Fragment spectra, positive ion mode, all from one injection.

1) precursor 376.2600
376.2598:999[precursor] 302.1870:180[C17H24N3O2+ (loss of C4H10O)] 293.1867:101[C16H25N2O3+ (loss of C5H9N)] 292.2025:97[C16H26N3O2+ (loss of C5H8O)] 209.1283:64[C11H17N2O2+] 275.1758:62[C16H23N2O2+] 218.1285:31[C12H16N3O+] 358.2494:28[C21H32N3O2+ (loss of H2O)] 57.0727:19 219.1126:16[C12H15N2O2+] 208.1436:13[C11H18N3O+] 126.0546:11[C6H8NO2+] 191.1169:10[C11H15N2O+] 125.0705:10[C6H9N2O+] 210.1127:9[C11H16NO3+] 343.2285:6 274.1913:6 260.1516:5
Result: Ion formula C21H34N3O3+; adduct and structure open. Class: Benzene and substituted derivatives. Retention time: 0.7 min.

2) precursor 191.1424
107.0497:999[C7H7O+ (loss of C6H12)] 135.0808:878[C9H11O+ (loss of C4H8)] 191.1436:736[precursor] 149.0963:560[C10H13O+ (loss of C3H6)] 121.0651:493[C8H9O+ (loss of C5H10)] 77.0399:169 103.0549:61[C8H7+ (loss of C5H12O)] 91.0544:56[C7H7+] 93.0700:45[C7H9+ (loss of C6H10O)] 79.0548:29
Result: Ion formula C13H19O+; adduct and structure open. Retention time: 0.7 min.

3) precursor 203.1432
203.1430:999[precursor] 107.0498:548[C7H7O+ (loss of C7H12)] 135.0804:460[C9H11O+ (loss of C5H8)] 133.0643:189[C9H9O+ (loss of C5H10)] 81.0712:165 175.1116:66[C12H15O+ (loss of C2H4)] 161.0967:60[C11H13O+ (loss of C3H6)] 120.0565:55[C8H8O+•] 79.0554:46[C6H7+] 77.0400:45 105.0702:45[C8H9+ (loss of C6H10O)] 121.0640:35[C8H9O+ (loss of C6H10)] 149.0970:28[C10H13O+ (loss of C4H6)] 147.0799:28[C10H11O+ (loss of C4H8)] 145.0614:22 91.0547:21 115.0544:20 119.0465:18 55.0570:17 103.0547:16 148.0869:14 131.0498:13 146.0729:13
Result: Ion formula C14H19O+; adduct and structure open. Retention time: 0.8 min.

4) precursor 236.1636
219.1367:999[C14H19O2+ (loss of NH3)] 236.1650:229[precursor] 149.0959:161[C10H13O+ (loss of C4H9NO)] 201.1260:110 135.0799:108[C9H11O+] 121.0659:79[C8H9O+] 107.0488:65[C7H7O+] 173.0962:58[C12H13O+ (loss of C2H9NO)] 149.0590:48[C9H9O2+ (loss of C5H13N)] 147.0791:38 175.1114:37 145.0647:36 121.0285:29
Result: Ion formula C14H22NO2+; adduct and structure open. Retention time: 0.8 min.

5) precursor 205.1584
135.0802:999[C9H11O+ (loss of C5H10)] 107.0493:777[C7H7O+ (loss of C7H14)] 205.1589:436[precursor] 149.0227:123 163.1131:107 121.0648:101[C8H9O+ (loss of C6H12)] 149.0947:88 77.0388:67[C6H5+] 79.0555:25
Result: Ion formula C14H21O+; adduct and structure open. Retention time: 0.9 min.

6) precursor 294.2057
221.1164:999[C13H17O3+ (loss of C4H11N)] 277.1800:391[C17H25O3+ (loss of NH3)] 294.2059:346[precursor] 161.0958:227[C11H13O+] 203.1067:135 165.0553:131[C9H9O3+] 137.0596:91[C8H9O2+] 193.1218:74[C12H17O2+] 179.1073:59[C11H15O2+] 175.1113:52[C12H15O+] 277.2270:28 252.1967:27 125.0589:26 276.2314:21 235.1642:21
Result: Ion formula C17H28NO3+; adduct and structure open. Retention time: 0.9 min.

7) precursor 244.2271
191.1799:999[C14H23+ (loss of 2 H2O + NH3)] 153.1277:938 135.1167:871 95.0863:533[C7H11+] 244.2289:474[precursor] 209.1896:467[C14H25O+ (loss of H2O + NH3)] 109.1015:307[C8H13+] 107.0865:238[C8H11+] 97.0651:195[C6H9O+] 121.1022:166[C9H13+] 151.1491:141[C11H19+ (loss of C3H11NO2)] 119.0858:139[C9H11+] 125.0947:118 93.0689:116[C7H9+] 208.2069:113[C14H26N+ (loss of 2 H2O)] 69.0722:109 149.1317:107[C11H17+ (loss of C3H13NO2)] 227.2012:107[C14H27O2+ (loss of NH3)] 226.1788:97 83.0858:95[C6H11+] 91.0544:88[C7H7+] 167.1437:87[C11H19O+ (loss of C3H11NO)] 111.0791:86 143.0564:78 59.0531:71 67.0551:71[C5H7+] 105.0717:68 133.1013:65[C10H13+] 81.0712:65 132.0660:64 77.0411:58 55.0561:58 101.0077:55 226.2132:50 57.0730:40 79.0541:38
Result: Ion formula C14H30NO2+; adduct and structure open. Retention time: 0.9 min.

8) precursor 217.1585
217.1574:999[precursor] 135.0796:234[C9H11O+ (loss of C6H10)] 107.0486:160[C7H7O+] 95.0862:158[C7H11+] 69.0721:69 133.0648:67[C9H9O+ (loss of C6H12)] 161.0964:64[C11H13O+ (loss of C4H8)] 98.9753:52 147.0785:52 121.0626:45 149.0985:38 175.1108:31[C12H15O+ (loss of C3H6)] 158.0118:22 67.0556:21 131.0534:14 159.0754:13 77.0413:11 79.0522:11 93.0727:10 132.0567:9 119.0504:9 173.0986:8 172.1361:8 55.0537:7 115.0528:7 200.2028:7 199.1443:7 91.0609:6 157.0211:6 149.0878:6 140.0018:6 128.0630:5
Result: Ion formula C15H21O+; adduct and structure open. Retention time: 1.0 min.

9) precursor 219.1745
135.0807:999[C9H11O+ (loss of C6H12)] 107.0503:845[C7H7O+] 219.1740:766[precursor] 163.1108:442[C11H15O+ (loss of C4H8)] 98.9759:212 149.0952:161[C10H13O+ (loss of C5H10)] 77.0390:61[C6H5+] 121.0647:61[C8H9O+ (loss of C7H14)] 177.1263:59 159.0340:59 158.9960:54 121.0715:36 91.0553:31 121.0317:29 203.1422:25 133.1028:25 79.0558:24 103.0553:20
Result: Ion formula C15H23O+; adduct and structure open. Retention time: 1.0 min.

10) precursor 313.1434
149.0235:999[C8H5O3+] 91.0554:789[C7H7+] 313.1429:485[precursor] 205.0854:309[C12H13O3+] 135.0805:80[C9H11O+] 191.1063:46[C12H15O2+] 239.0728:42 107.0493:34 121.0266:26
Result: Ion formula C19H21O4+; adduct and structure open. Class: Benzene and substituted derivatives. Retention time: 1.1 min.

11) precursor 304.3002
304.3003:999[precursor] 212.2381:115[C14H30N+ (loss of C7H8)] 91.0552:105[C7H7+] 58.0690:21 113.0595:17 287.1544:9 287.2154:8 287.1349:8 213.1249:8
Result: [M]+ of C21H38N: Benzododecinium, CCCCCCCCCCCC[N+](C)(C)Cc1ccccc1, or an isomer much like it. Class: Benzene and substituted derivatives. Retention time: 1.1 min.
Ranked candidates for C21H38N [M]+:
  Benzododecinium, CCCCCCCCCCCC[N+](C)(C)Cc1ccccc1 (96%)
  none of these (4%)

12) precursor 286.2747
269.2466:999[C17H33O2+ (loss of NH3)] 233.2230:125 286.2741:114[precursor] 123.1170:103[C9H15+] 109.1008:89[C8H13+] 137.1332:68[C10H17+] 191.1796:56[C14H23+ (loss of C3H13NO2)] 163.1477:46 149.1316:46[C11H17+] 177.1627:40 95.0851:37 69.0713:35 127.1116:35 251.1973:34 251.2340:31 269.2112:30 193.1945:29 135.1170:27 83.0870:24 121.1000:24 151.1470:21 81.0708:20
Result: Ion formula C17H36NO2+; adduct and structure open. Retention time: 1.1 min.

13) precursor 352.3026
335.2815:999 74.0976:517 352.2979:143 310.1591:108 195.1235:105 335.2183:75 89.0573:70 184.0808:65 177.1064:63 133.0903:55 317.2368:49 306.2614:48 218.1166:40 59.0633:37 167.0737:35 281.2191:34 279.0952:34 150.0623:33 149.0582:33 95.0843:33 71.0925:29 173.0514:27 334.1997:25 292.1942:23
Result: Unknown. Retention time: 1.2 min.

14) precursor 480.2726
339.2542:999[C20H35O4+] 480.2700:593[precursor] 308.2960:55[C20H38NO+] 337.2765:29 463.2917:28 201.2459:23 121.0978:21
Result: Ion formula C22H43NO8P+; adduct and structure open. Class: Glycerophospholipids. Retention time: 1.3 min.

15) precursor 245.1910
245.1906:999[precursor] 135.0798:616[C9H11O+] 107.0493:384[C7H7O+] 161.0952:342[C11H13O+ (loss of C6H12)] 175.1109:315[C12H15O+ (loss of C5H10)] 133.0626:280 147.0795:203[C10H11O+ (loss of C7H14)] 189.1224:136 149.0953:129[C10H13O+ (loss of C7H12)] 203.1418:127[C14H19O+ (loss of C3H6)] 189.1338:107 105.0697:74[C8H9+] 144.0613:58 228.1269:58 102.9692:53 146.0722:51 123.1164:49[C9H15+] 145.0621:46 159.0838:36 119.0454:31 91.0542:31[C7H7+] 81.0708:29[C6H9+] 121.0639:29[C8H9O+] 132.0560:28 119.0848:22 77.0384:21 173.0984:21 59.0624:20 97.1012:20 131.0470:19 128.0617:18 115.0482:17 203.1581:17 203.1757:17 186.1010:17 159.0744:15
Result: Ion formula C17H25O+; adduct and structure open. Retention time: 1.3 min.

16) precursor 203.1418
203.1431:999[precursor] 135.0798:381[C9H11O+ (loss of C5H8)] 107.0501:312[C7H7O+ (loss of C7H12)] 81.0697:130[C6H9+] 161.0968:94[C11H13O+ (loss of C3H6)] 82.9986:87 133.0668:85 175.1073:64 101.0106:63 143.0546:63 102.0924:57 173.1063:37 161.9710:29 158.0947:29 77.0410:25 105.0662:23 148.0862:21 129.0685:19 121.0620:19 120.0578:19 186.1145:16 147.0776:14 143.0201:14 143.0674:14 55.0589:13 119.0477:12
Result: Ion formula C14H19O+; adduct and structure open. Retention time: 1.4 min.
Ranked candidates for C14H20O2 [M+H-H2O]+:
  1-(4-ethoxyphenyl)cyclohexan-1-ol, CCOc1ccc(C2(O)CCCCC2)cc1 (27%)
  none of these (73%)

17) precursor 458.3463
458.3498:999[precursor] 441.3228:692[C25H45O6+ (loss of NH3)] 315.1801:334[C16H27O6+] 291.2319:66 133.0865:56 121.0643:51[C8H9O+] 165.0930:44 209.1202:39 400.3491:38 247.2135:23 89.0609:21 177.1131:18 297.3007:16 88.1123:15 227.1358:15
Result: Ion C25H48NO6+, likely [M+NH4]+ of C25H44O6; structure open. Class: Benzene and substituted derivatives. Retention time: 1.5 min.
Ranked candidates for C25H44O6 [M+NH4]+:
  CCCCCCC(C)(C)c1ccc(OCCOCCOCCOCCOCCO)cc1 (50%)
  CCCCCCCCCc1ccc(OCCOCCOCCOCCOCCO)cc1 (6%)
  CCC(C)CCC(CC)c1ccc(OCCOCCOCCOCCOCCO)cc1 (4%)
  CCCCCC(C)(CC)c1ccc(OCCOCCOCCOCCOCCO)cc1 (4%)
  none of these (36%)

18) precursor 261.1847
261.1844:999[precursor] 149.0595:718[C9H9O2+] 121.0288:407[C7H5O2+] 98.9762:130 203.1418:126[C14H19O+ (loss of C3H6O)] 191.1054:122 243.1736:99[C17H23O+ (loss of H2O)] 135.0794:62 205.1275:58 163.1088:46 161.1001:43 83.0860:33[C6H11+] 140.0040:28 159.0292:27 179.1145:27 201.0759:27 145.0637:26 141.0069:24 115.0536:23 200.0157:23 160.0308:20 107.0528:18 149.0976:18 177.0865:18 159.0857:17 158.0695:17 226.1859:16 175.1130:16 214.1324:16 93.0338:16 160.0076:15 55.0571:15 81.0695:14
Result: Ion formula C17H25O2+; adduct and structure open. Retention time: 1.6 min.

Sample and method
Sample origin: Mus musculus
Strain: C57BL/6
Material: sciatic nerve
Treatment: high-fat diet, diet reversed to control
Time: 24 weeks of age
Data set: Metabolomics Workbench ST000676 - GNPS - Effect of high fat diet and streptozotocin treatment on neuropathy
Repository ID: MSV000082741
